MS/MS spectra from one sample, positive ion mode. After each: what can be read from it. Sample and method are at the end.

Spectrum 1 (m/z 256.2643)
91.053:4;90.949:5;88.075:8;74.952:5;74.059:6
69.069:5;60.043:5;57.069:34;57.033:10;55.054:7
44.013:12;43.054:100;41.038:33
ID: C16H34NO+; most likely C16H33NO as [M+H]+. No structure assigned. Elutes at 4.3 min.

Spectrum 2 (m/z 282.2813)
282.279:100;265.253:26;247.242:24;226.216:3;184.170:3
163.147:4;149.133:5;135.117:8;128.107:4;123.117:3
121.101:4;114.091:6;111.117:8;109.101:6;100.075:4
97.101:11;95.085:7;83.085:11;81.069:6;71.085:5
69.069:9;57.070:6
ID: Composition C18H36NO+; not identified further. Likely class: Fatty Acyls. Possibly formed in the source. Elutes at 4.4 min.

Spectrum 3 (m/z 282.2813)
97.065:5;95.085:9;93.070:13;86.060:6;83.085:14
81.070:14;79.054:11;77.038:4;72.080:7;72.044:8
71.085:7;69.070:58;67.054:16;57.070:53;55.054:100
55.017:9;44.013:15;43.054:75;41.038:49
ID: Composition C18H36NO+; not identified further. Possibly formed in the source. Elutes at 4.4 min.

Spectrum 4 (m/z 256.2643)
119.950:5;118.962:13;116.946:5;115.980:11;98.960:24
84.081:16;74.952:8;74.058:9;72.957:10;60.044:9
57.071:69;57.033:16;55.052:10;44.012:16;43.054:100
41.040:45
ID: C16H34NO+; most likely C16H33NO as [M+H]+. No structure assigned. Elutes at 4.4 min.

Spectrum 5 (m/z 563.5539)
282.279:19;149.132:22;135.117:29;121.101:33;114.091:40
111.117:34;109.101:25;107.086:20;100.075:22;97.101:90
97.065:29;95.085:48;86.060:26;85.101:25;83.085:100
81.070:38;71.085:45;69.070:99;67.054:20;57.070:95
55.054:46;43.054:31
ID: Composition C36H71N2O2+; not identified further. Likely class: Fatty Acyls. Elutes at 4.4 min.

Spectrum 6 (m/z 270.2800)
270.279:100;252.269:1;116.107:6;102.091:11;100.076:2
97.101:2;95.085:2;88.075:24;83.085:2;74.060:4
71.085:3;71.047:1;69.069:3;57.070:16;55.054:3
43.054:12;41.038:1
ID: Composition C17H36NO+; not identified further. Likely class: Fatty Acyls. Elutes at 4.5 min.

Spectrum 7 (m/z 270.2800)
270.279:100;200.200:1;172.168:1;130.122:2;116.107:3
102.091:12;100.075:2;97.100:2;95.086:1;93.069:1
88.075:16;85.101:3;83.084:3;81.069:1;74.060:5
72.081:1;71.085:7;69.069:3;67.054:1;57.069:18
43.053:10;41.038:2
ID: Composition C17H36NO+; not identified further. Likely class: Fatty Acyls. Elutes at 4.5 min.

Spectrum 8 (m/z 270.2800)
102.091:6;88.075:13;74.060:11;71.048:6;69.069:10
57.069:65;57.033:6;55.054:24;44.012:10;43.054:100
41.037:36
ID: Composition C17H36NO+; not identified further. Elutes at 4.5 min.

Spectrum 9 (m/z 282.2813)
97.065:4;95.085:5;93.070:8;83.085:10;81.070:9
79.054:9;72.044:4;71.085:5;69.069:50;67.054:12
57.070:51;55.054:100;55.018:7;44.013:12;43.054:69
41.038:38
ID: Composition C18H36NO+; not identified further. Possibly formed in the source. Elutes at 4.6 min.

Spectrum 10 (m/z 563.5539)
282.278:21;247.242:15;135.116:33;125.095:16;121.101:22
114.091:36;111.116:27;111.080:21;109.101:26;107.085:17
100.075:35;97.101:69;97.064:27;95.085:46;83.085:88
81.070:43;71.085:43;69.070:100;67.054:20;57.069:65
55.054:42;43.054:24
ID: Composition C36H71N2O2+; not identified further. Likely class: Fatty Acyls. Elutes at 4.6 min.

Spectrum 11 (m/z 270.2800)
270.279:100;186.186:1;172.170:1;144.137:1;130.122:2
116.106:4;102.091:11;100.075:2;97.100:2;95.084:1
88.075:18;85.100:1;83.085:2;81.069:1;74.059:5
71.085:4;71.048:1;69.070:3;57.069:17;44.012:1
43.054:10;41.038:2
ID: Composition C17H36NO+; not identified further. Likely class: Fatty Acyls. Elutes at 4.6 min.

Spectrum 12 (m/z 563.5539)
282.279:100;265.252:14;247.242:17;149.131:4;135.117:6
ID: Composition C36H71N2O2+; not identified further. Elutes at 4.6 min.

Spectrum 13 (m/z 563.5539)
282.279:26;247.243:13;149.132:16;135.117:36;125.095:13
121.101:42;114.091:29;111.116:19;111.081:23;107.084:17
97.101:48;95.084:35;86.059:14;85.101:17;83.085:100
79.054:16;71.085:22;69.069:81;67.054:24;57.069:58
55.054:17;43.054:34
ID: Composition C36H71N2O2+; not identified further. Likely class: Fatty Acyls. Elutes at 4.6 min.

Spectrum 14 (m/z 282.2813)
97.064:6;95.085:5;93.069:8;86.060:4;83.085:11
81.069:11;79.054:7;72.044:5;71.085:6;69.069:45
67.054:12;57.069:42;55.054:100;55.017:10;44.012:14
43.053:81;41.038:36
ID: Composition C18H36NO+; not identified further. Possibly formed in the source. Elutes at 4.6 min.

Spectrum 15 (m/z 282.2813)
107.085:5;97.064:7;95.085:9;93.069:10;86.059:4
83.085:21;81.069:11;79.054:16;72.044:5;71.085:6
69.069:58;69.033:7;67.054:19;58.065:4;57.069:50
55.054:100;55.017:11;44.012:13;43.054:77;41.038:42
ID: Composition C18H36NO+; not identified further. Elutes at 4.6 min.

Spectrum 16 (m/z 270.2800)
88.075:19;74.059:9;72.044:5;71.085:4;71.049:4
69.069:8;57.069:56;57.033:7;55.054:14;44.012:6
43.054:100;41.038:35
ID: C17H36NO+; most likely C17H35NO as [M+H]+. No structure assigned. Elutes at 4.7 min.

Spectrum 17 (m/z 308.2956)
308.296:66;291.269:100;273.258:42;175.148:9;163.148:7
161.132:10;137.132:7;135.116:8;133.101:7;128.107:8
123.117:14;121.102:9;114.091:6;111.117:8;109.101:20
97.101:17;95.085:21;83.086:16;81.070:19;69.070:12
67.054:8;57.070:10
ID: Composition C20H38NO+; not identified further. Elutes at 4.7 min.

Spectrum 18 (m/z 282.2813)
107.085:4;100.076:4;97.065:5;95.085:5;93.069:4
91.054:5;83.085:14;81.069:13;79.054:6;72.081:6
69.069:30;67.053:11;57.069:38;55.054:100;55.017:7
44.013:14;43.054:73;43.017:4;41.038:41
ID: C18H36NO+; most likely C18H35NO as [M+H]+. No structure assigned. Elutes at 4.7 min.

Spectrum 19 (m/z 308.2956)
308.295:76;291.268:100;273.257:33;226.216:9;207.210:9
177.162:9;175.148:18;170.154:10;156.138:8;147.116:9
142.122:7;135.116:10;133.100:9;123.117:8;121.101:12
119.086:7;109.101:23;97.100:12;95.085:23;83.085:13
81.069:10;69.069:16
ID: Composition C20H38NO+; not identified further. Elutes at 4.7 min.

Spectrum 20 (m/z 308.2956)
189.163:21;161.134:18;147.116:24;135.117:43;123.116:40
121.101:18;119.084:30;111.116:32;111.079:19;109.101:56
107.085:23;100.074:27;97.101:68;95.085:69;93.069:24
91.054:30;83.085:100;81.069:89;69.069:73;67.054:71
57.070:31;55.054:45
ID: Composition C20H38NO+; not identified further. Elutes at 4.7 min.

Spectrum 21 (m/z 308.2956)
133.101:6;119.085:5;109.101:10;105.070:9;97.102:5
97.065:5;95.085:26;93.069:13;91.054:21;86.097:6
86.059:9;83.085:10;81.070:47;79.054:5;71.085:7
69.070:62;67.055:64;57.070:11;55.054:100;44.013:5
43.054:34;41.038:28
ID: Composition C20H38NO+; not identified further. Elutes at 4.7 min.

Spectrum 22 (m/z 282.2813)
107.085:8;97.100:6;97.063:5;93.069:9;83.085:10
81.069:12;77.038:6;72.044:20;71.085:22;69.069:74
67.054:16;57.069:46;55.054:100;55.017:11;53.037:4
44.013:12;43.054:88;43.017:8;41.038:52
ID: C18H36NO+; most likely C18H35NO as [M+H]+. No structure assigned. Elutes at 4.8 min.

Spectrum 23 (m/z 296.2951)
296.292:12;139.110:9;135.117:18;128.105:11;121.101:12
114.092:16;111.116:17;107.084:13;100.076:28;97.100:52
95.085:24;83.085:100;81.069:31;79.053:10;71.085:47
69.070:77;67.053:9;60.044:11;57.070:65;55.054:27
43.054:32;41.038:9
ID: Composition C19H38NO+; not identified further. Likely class: Fatty Acyls. Elutes at 4.8 min.

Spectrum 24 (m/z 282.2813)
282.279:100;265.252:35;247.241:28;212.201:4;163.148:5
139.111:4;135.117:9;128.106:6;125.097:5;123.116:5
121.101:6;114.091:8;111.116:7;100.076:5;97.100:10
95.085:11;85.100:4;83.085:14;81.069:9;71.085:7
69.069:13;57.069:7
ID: C18H35NO, [M+H]+: FA 18:1 amide or an isomer (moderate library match). Elutes at 4.8 min.

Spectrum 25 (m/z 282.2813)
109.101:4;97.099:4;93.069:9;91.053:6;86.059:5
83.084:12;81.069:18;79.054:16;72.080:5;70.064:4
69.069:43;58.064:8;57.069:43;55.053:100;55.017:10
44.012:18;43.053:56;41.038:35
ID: C18H36NO+; most likely C18H35NO as [M+H]+. No structure assigned. Elutes at 4.8 min.

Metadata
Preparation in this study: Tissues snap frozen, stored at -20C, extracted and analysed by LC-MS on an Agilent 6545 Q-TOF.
Run type: standard
Material: thapsigargicin
Data set: Thapsia Chemical Defense
Repository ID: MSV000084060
